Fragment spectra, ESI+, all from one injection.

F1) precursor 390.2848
67.0543 6 C5H7+
69.0700 5 C5H9+
74.0237 23 C2H4NO2+
81.0699 11 C6H9+
83.0854 4 C6H11+
93.0699 4
95.0855 13 C7H11+
97.1012 4
107.0855 4 C8H11+
109.1012 10 C8H13+
121.1011 7
123.1168 5 C9H15+
135.1168 7 C10H15+
149.0233 7 C8H5O3+
149.1324 7 C11H17+
231.2106 5 C17H27+ loss of C3H13NO6
248.2371 48 C17H30N+ loss of C3H10O6
249.2414 5
266.2477 41 C17H32NO+ loss of C3H8O5
267.2513 5
284.2581 8 C17H34NO2+ loss of C3H6O4
294.2425 29 C18H32NO2+ loss of C2H8O4
295.2459 4
312.2531 100 C18H34NO3+ loss of C2H6O3
313.2564 14
330.2635 63 C18H36NO4+ loss of C2H4O2
331.2670 8
390.2845 27 C20H40NO6+ (precursor)
Ion C20H40NO6+, likely [M+H]+ of C20H39NO6; structure open. Confidence 0.99. tR 4.3 min.

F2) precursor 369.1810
121.0648 100 C8H9O+
122.0678 5
150.0914 13 C9H12NO+
161.0598 5 C10H9O2+
164.1071 36 C10H14NO+
192.1020 3
341.1857 8 C20H25N2O3+ loss of CO
369.1803 34 C21H25N2O4+ (precursor)
Ion C21H25N2O4+, likely [M+H]+ of C21H24N2O4; structure open. Likely class: Carboxylic acids and derivatives. Confidence 0.99. tR 4.3 min.
Structure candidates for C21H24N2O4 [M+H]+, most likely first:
16% COc1ccc(CC2NC(=O)C(Cc3ccc(OC)cc3)N(C)C2=O)cc1 (in silico)
4% COc1ccc(CC2C(=O)N(C)C(Cc3ccc(O)cc3)C(=O)N2C)cc1 (in silico)
80% something else

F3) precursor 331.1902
71.0492 20 C4H7O+
74.0237 15
81.0699 23 C6H9+
95.0491 23 C6H7O+
95.0855 24 C7H11+
97.0648 14 C6H9O+
107.0855 24 C8H11+
109.0648 100 C7H9O+
109.1012 21 C8H13+
111.0804 17 C7H11O+
123.0440 31 C7H7O2+
133.1012 42 C10H13+ loss of C10H14O4
141.0546 28 C7H9O3+ loss of C13H18O
173.1324 35 C13H17+ loss of C7H10O4
191.1430 30 C13H19O+ loss of C7H8O3
221.0817 18 C12H13O4+ loss of C8H14
221.1167 33 C13H17O3+ loss of C7H10O
231.1379 16 C15H19O2+ loss of C5H8O2
241.0528 16
247.1322 18 C15H19O3+ loss of C5H8O
248.2372 22
255.1377 21 C17H19O2+ loss of C3H8O2
266.2479 19
273.1477 28 C17H21O3+ loss of C3H6O
289.1798 16 C18H25O3+ loss of C2H2O
312.2531 30
313.1794 18 C20H25O3+ loss of H2O
331.1894 62 C20H27O4+ (precursor)
The ion is C20H27O4+. Confidence 1.00. tR 4.3 min.

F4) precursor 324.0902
62.0603 4 C2H8NO+
69.0336 5 C4H5O+
69.0700 4 C5H9+
76.0216 7 C2H6NS+
81.0700 3 C6H9+
86.0964 4 C5H12N+
87.0441 4 C4H7O2+
95.0856 2 C7H11+
110.0602 3 C6H8NO+
111.0442 2 C6H7O2+
121.1011 2
125.0056 2 C6H5OS+ loss of C9H13NO4
168.0480 2 C8H10NOS+ loss of C7H8O4
172.0427 9 C7H10NO2S+ loss of C8H8O3
177.0547 2 C10H9O3+ loss of C5H9NO2S
197.0447 2 C9H9O5+ loss of C6H9NS
203.0703 13 C12H11O3+ loss of C3H7NO2S
205.0860 5 C12H13O3+ loss of C3H5NO2S
210.0582 2 C10H12NO2S+ loss of C5H6O3
214.0532 6 C9H12NO3S+ loss of C6H6O2
220.0969 25 C12H14NO3+ loss of C3H4O2S
221.0809 10 C12H13O4+ loss of C3H5NOS
235.0423 6 C12H11O3S+ loss of C3H7NO2
237.0581 6 C12H13O3S+ loss of C3H5NO2
256.1081 7
268.1086 2
278.0843 4 C14H16NO3S+ loss of CH2O2
324.0899 100 C15H18NO5S+ (precursor)
Tentative composition C15H18NO5S+. Confidence 0.86. tR 4.5 min.

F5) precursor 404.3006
67.0543 7 C5H7+
69.0699 6 C5H9+
81.0699 17 C6H9+
88.0393 46 C3H6NO2+
93.0700 7 C7H9+
95.0855 17 C7H11+
107.0854 7 C8H11+
109.1013 12 C8H13+
119.0853 5 C9H11+
121.1013 9
135.1168 7 C10H15+
147.1169 6 C11H15+
149.1323 7 C11H17+
153.0407 13
177.0884 6
262.2529 70 C18H32N+ loss of C3H10O6
263.2575 9
280.2634 83 C18H34NO+ loss of C3H8O5
281.2673 10
298.2741 20 C18H36NO2+ loss of C3H6O4
308.2581 55 C19H34NO2+ loss of C2H8O4
309.2614 7
326.2687 100 C19H36NO3+ loss of C2H6O3
327.2719 14
344.2792 83 C19H38NO4+ loss of C2H4O2
345.2825 11
386.2905 6 C21H40NO5+ loss of H2O
404.3005 51 C21H42NO6+ (precursor)
Ion C21H42NO6+, likely [M+H]+ of C21H41NO6; structure open. Confidence 0.98. tR 4.4 min.

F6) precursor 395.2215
85.0284 30 C4H5O2+
93.0699 65 C7H9+
95.0855 45 C7H11+
109.0648 31 C7H9O+
119.0856 40 C9H11+
135.0805 42 C9H11O+
157.1011 26 C12H13+
159.1169 33 C12H15+
171.1168 30 C13H15+
173.0962 39 C12H13O+
175.1118 63 C12H15O+
187.1118 27 C13H15O+
201.1275 27 C14H17O+ loss of C11H14O3
213.1275 27 C15H17O+ loss of C10H14O3
221.1326 33 C17H17+ loss of C8H14O4
225.1275 29 C16H17O+ loss of C9H14O3
235.1482 39 C18H19+ loss of C7H12O4
243.1380 54 C16H19O2+ loss of C9H12O2
291.1722 48
309.1829 40
319.1692 32 C22H23O2+ loss of C3H8O2
330.9899 59
331.2056 26 C24H27O+ loss of CH2O2 + H2O
337.1798 31 C22H25O3+ loss of C3H6O
349.0005 46
354.0057 53
377.2107 41 C25H29O3+ loss of H2O
395.2214 100 C25H31O4+ (precursor)
The ion is C25H31O4+. Confidence 1.00. tR 4.4 min.

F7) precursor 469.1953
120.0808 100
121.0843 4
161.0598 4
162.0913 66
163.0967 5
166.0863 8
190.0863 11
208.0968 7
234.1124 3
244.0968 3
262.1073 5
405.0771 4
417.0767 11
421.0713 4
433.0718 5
Unknown. tR 4.1 min.

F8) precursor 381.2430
81.0699 12 C6H9+
93.0699 31 C7H9+
95.0855 25 C7H11+
105.0699 12 C8H9+
107.0855 20 C8H11+
119.0855 17 C9H11+
121.0648 14 C8H9O+
123.0805 12 C8H11O+
135.0805 38 C9H11O+
145.1012 17 C11H13+
157.1012 26 C12H13+
159.1168 18 C12H15+
171.1167 15 C13H15+
183.1169 28 C14H15+ loss of C11H18O3
185.1325 29 C14H17+ loss of C11H16O3
195.1168 13 C15H15+ loss of C10H18O3
197.1324 15 C15H17+ loss of C10H16O3
209.1325 22 C16H17+ loss of C9H16O3
211.1481 15 C16H19+ loss of C9H14O3
223.1480 23 C17H19+ loss of C8H14O3
225.1636 15 C17H21+ loss of C8H12O3
241.1587 20 C17H21O+ loss of C8H12O2
249.1638 16 C19H21+ loss of C6H12O3
251.1796 14 C19H23+ loss of C6H10O3
279.1742 13 C20H23O+ loss of C5H10O2
335.2366 13 C24H31O+ loss of CH2O2
363.2319 50 C25H31O2+ loss of H2O
381.2420 100 C25H33O3+ (precursor)
Tentative composition C25H33O3+. Confidence 0.65. tR 4.4 min.

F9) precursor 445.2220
93.0699 90 C7H9+
95.0855 62 C7H11+
109.0648 43 C7H9O+
111.0805 30 C7H11O+
121.0648 100 C8H9O+
123.0805 42 C8H11O+
135.0805 43 C9H11O+
139.0754 49 C8H11O2+
149.0598 46 C9H9O2+
151.0754 44 C9H11O2+
161.0961 42 C11H13O+
173.0961 42 C12H13O+
175.1117 67 C12H15O+
179.1067 34 C11H15O2+
189.1275 47 C13H17O+
199.1120 33 C14H15O+
203.1070 35 C13H15O2+
217.1222 57 C14H17O2+
245.1166 63 C15H17O3+
261.1468 30
321.1848 31 C22H25O2+ loss of C3H8O5
349.1796 42 C23H25O3+ loss of C2H8O4
367.1899 43 C23H27O4+ loss of C2H6O3
385.1996 43
390.0717 31
409.2010 41 C25H29O5+ loss of 2 H2O
427.2115 32 C25H31O6+ loss of H2O
445.2207 70 C25H33O7+ (precursor)
The ion is C25H33O7+. Confidence 1.00. tR 4.4 min.

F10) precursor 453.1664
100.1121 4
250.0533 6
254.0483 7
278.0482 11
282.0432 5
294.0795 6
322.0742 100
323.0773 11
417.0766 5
Unknown. tR 4.3 min.

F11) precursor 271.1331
95.0855 2
143.0855 4 C11H11+ loss of C6H8O3
157.1012 6 C12H13+ loss of C5H6O3
159.1168 2 C12H15+ loss of C5H4O3
169.1010 4 C13H13+ loss of C4H6O3
171.1168 6 C13H15+ loss of C4H4O3
173.0962 5 C12H13O+ loss of C5H6O2
181.1010 3 C14H13+ loss of C3H6O3
182.1091 3
183.1169 14 C14H15+ loss of C3H4O3
187.1118 5 C13H15O+ loss of C4H4O2
197.0965 3 C14H13O+ loss of C3H6O2
197.1325 12 C15H17+ loss of C2H2O3
199.1117 6 C14H15O+ loss of C3H4O2
201.0911 15 C13H13O2+ loss of C4H6O
201.1274 5 C14H17O+ loss of C3H2O2
207.1171 3 C16H15+ loss of CH2O2 + H2O
210.1036 2
211.1120 6 C15H15O+ loss of C2H4O2
215.1428 4 C15H19O+ loss of C2O2
225.1274 18 C16H17O+ loss of CH2O2
227.1068 9 C15H15O2+ loss of C2H4O
229.1222 4 C15H17O2+ loss of C2H2O
243.1380 61 C16H19O2+ loss of CO
244.1413 6
253.1223 30 C17H17O2+ loss of H2O
254.1246 4
271.1327 100 C17H19O3+ (precursor)
The ion is C17H19O3+. Confidence 1.00. tR 4.3 min.

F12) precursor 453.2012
100.1121 5 C6H14N+
107.0492 3
121.0648 100 C8H9O+
122.0680 4
160.0756 6 C10H10NO+
161.0597 4 C10H9O2+
164.1070 34 C10H14NO+
174.0912 4
187.0753 4
199.1328 7 C11H19O3+
216.1019 4
322.0744 7
329.2112 5
351.1700 6 C21H23N2O3+ loss of C4H6O3
379.1650 52 C22H23N2O4+ loss of C3H6O2
380.1683 8
407.1950 6
413.2119 8
435.1911 13 C25H27N2O5+ loss of H2O
Ion C25H29N2O6+, likely [M+H]+ of C25H28N2O6; structure open. Confidence 0.84. tR 4.4 min.

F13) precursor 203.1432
143.0856 7 C11H11+ loss of C3H8O
157.1012 8 C12H13+ loss of C2H6O
170.1090 9
175.0753 4
185.1325 100 C14H17+ loss of H2O
186.1358 9
203.1420 3 C14H19O+ (precursor)
The ion is C14H19O+. Confidence 1.00. tR 4.3 min.

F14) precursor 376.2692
67.0544 20 C5H7+
69.0700 16 C5H9+
74.0237 24 C2H4NO2+
81.0699 41 C6H9+
93.0699 18 C7H9+
95.0856 47 C7H11+
107.0856 22 C8H11+
109.1012 33 C8H13+
121.1012 33
123.1168 18 C9H15+
133.1013 18 C10H13+
135.1169 33 C10H15+
147.1168 14 C11H15+
149.1324 22 C11H17+
177.0885 18
207.0989 15
231.2108 53 C17H27+ loss of C2H11NO6
233.2265 15 C17H29+ loss of C2H9NO6
248.2373 50 C17H30N+ loss of C2H8O6
266.2479 61 C17H32NO+ loss of C2H6O5
268.2634 13 C17H34NO+ loss of C2H4O5
276.2323 26 C18H30NO+ loss of CH8O5
294.2427 58 C18H32NO2+ loss of CH6O4
312.2532 100 C18H34NO3+ loss of CH2O2 + H2O
322.2376 74 C19H32NO3+ loss of 3 H2O
331.2063 38
340.2480 60 C19H34NO4+ loss of 2 H2O
359.1997 18
Ion C19H38NO6+, likely [M+H]+ of C19H37NO6; structure open. Confidence 0.96. tR 4.3 min.

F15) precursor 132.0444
53.0389 3
55.0181 1
77.0384 1 C6H5+ loss of C2HNO
86.0964 5
91.0543 2
95.0491 8
103.0544 1
104.0495 12 C7H6N+ loss of CO
105.0336 14 C7H5O+ loss of HCN
105.0448 2
105.0699 6
106.0366 1
132.0444 100 C8H6NO+ (precursor)
The ion is C8H6NO+. This ion alone may not settle the call. Confidence 0.98. tR 4.3 min.

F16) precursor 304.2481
67.0543 4 C5H7+
69.0700 5 C5H9+
74.0237 26 C2H4NO2+
81.0699 8 C6H9+
83.0855 4 C6H11+
93.0699 3
95.0855 7 C7H11+
97.1012 4
107.0856 4
109.1012 6 C8H13+ loss of C8H21NO4
113.0597 9 C6H9O2+ loss of C10H25NO2
121.1012 8
123.1168 4 C9H15+ loss of C7H19NO4
135.1168 5 C10H15+ loss of C6H19NO4
205.1951 5 C15H25+ loss of CH9NO4
222.2216 58 C15H28N+ loss of CH6O4
223.2251 5
240.2321 46 C15H30NO+ loss of CH2O2 + H2O
241.2355 4
268.2271 33 C16H30NO2+ loss of 2 H2O
272.0573 5
273.0658 5
286.2375 100 C16H32NO3+ loss of H2O
287.2409 10
304.2479 5 C16H34NO4+ (precursor)
Ion C16H34NO4+, likely [M+H]+ of C16H33NO4; structure open. Confidence 0.99. tR 4.2 min.

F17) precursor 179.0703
56.9651 6
57.0702 6
95.0491 4
105.0699 11 C8H9+ loss of C2H2O3
119.0492 7 C8H7O+ loss of C2H4O2
120.0444 9
124.0393 3
133.0648 50 C9H9O+ loss of CH2O2
134.0683 3
134.0964 6
137.0597 3 C8H9O2+ loss of C2H2O
138.0549 3
138.0913 3
157.0572 4
161.0596 100 C10H9O2+ loss of H2O
162.0637 6
179.0703 40 C10H11O3+ (precursor)
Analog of 1-acetyl-2,4-dimethoxybenzene (COc1ccc(C(C)=O)c(OC)c1); mass difference -2.0157, -H2. That gives C10H10O3 ([M+H]+). The formula is firmer than the structure. tR 4.4 min.

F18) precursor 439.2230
70.0652 9 C4H8N+
86.0964 29 C5H12N+
100.1120 3
121.0648 100 C8H9O+
122.0678 5
130.0652 13 C9H8N+
131.0686 7
136.0757 12 C8H10NO+
150.0914 5 C9H12NO+
161.0598 5 C10H9O2+
164.1070 44 C10H14NO+
173.0961 12 C12H13O+
184.1333 14 C10H18NO2+
187.1117 6 C13H15O+
211.0865 3
212.1281 18 C11H18NO3+
265.1338 3
327.1700 12 C19H23N2O3+ loss of C6H8O2
355.1650 92 C20H23N2O4+ loss of C5H8O
356.1683 12
421.2114 6 C25H29N2O4+ loss of H2O
Ion C25H31N2O5+, likely [M+H]+ of C25H30N2O5; structure open. Confidence 0.76. tR 4.3 min.

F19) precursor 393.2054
93.0699 41 C7H9+
121.0648 100 C8H9O+
149.0597 49 C9H9O2+
157.1011 40 C12H13+
173.0961 14 C12H13O+
183.1169 15 C14H15+
201.1273 10 C14H17O+ loss of C11H12O3
221.1326 11 C17H17+ loss of C8H12O4
227.1430 18 C16H19O+ loss of C9H10O3
235.1481 24 C18H19+ loss of C7H10O4
237.1273 12 C17H17O+ loss of C8H12O3
239.1430 28 C17H19O+ loss of C8H10O3
243.1378 18 C16H19O2+ loss of C9H10O2
261.1635 25 C20H21+ loss of C5H8O4
263.1426 13 C19H19O+ loss of C6H10O3
271.1313 26
281.1537 19 C19H21O2+ loss of C6H8O2
287.1789 18 C22H23+ loss of C3H6O4
289.1582 10 C21H21O+ loss of C4H8O3
305.1888 25
315.1739 14 C23H23O+ loss of C2H6O3
329.1892 10 C24H25O+ loss of CH2O2 + H2O
333.1846 42 C23H25O2+ loss of C2H4O2
347.2005 19 C24H27O2+ loss of CH2O2
351.1949 17 C23H27O3+ loss of C2H2O
357.1846 17 C25H25O2+ loss of 2 H2O
375.1950 40 C25H27O3+ loss of H2O
393.2051 100 C25H29O4+ (precursor)
The ion is C25H29O4+. Confidence 1.00. tR 4.2 min.

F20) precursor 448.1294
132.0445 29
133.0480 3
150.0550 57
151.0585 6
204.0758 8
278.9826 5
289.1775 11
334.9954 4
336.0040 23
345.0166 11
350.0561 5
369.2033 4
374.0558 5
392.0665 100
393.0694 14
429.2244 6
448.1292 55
Not annotated. tR 4.1 min.

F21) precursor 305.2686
55.0546 12 C4H7+
67.0544 36 C5H7+
69.0700 26 C5H9+
71.0493 12 C4H7O+
81.0699 93 C6H9+
83.0855 24 C6H11+
93.0700 16 C7H9+
95.0855 100 C7H11+
97.1012 22 C7H13+
107.0856 19 C8H11+ loss of C9H26O4
109.1013 49 C8H13+ loss of C9H24O4
111.1170 12 C8H15+ loss of C9H22O4
113.0597 40 C6H9O2+ loss of C11H28O2
114.0631 21
121.1012 36
123.1169 32 C9H15+ loss of C8H22O4
135.1170 33 C10H15+ loss of C7H22O4
137.1326 25 C10H17+ loss of C7H20O4
147.1168 15 C11H15+ loss of C6H22O4
149.1325 23 C11H17+ loss of C6H20O4
151.1482 14 C11H19+ loss of C6H18O4
163.0754 9
163.1482 10 C12H19+ loss of C5H18O4
175.1117 12
233.2264 18 C17H29+ loss of H8O4
245.1161 10
251.2371 24 C17H31O+ loss of 3 H2O
287.1642 23
Ion C17H37O4+, likely [M+H]+ of C17H36O4; structure open. Confidence 0.97. tR 4.5 min.

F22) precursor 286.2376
55.0545 6 C4H7+
56.0498 6 C3H6N+
67.0543 13 C5H7+
69.0336 7 C4H5O+
69.0700 12 C5H9+
71.0492 6 C4H7O+
74.0237 48 C2H4NO2+
81.0699 21 C6H9+
83.0855 10 C6H11+
93.0699 10 C7H9+ loss of C9H23NO3
95.0855 19 C7H11+ loss of C9H21NO3
97.1012 7 C7H13+ loss of C9H19NO3
107.0855 9 C8H11+ loss of C8H21NO3
109.1012 13 C8H13+ loss of C8H19NO3
113.0597 34 C6H9O2+ loss of C10H23NO
121.1012 16
123.1168 10 C9H15+ loss of C7H17NO3
135.1169 12 C10H15+ loss of C6H17NO3
153.0546 9
205.0860 11
205.1950 8 C15H25+ loss of CH7NO3
222.2216 100 C15H28N+ loss of CH2O2 + H2O
223.0963 37
223.2247 10
240.2321 69 C15H30NO+ loss of CH2O2
241.2356 6
268.2271 45 C16H30NO2+ loss of H2O
286.2377 63 C16H32NO3+ (precursor)
The ion is C16H32NO3+. Confidence 1.00. May be an in-source fragment of F16. tR 4.3 min.

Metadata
Organism: Alternaria
Instrument: Q Exactive
Sample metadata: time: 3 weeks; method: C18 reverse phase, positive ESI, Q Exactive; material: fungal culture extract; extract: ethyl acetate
Data set: Chemical and Genetic Fungal Diversity
Keywords: LCMS, ALTERNARIA
Accession: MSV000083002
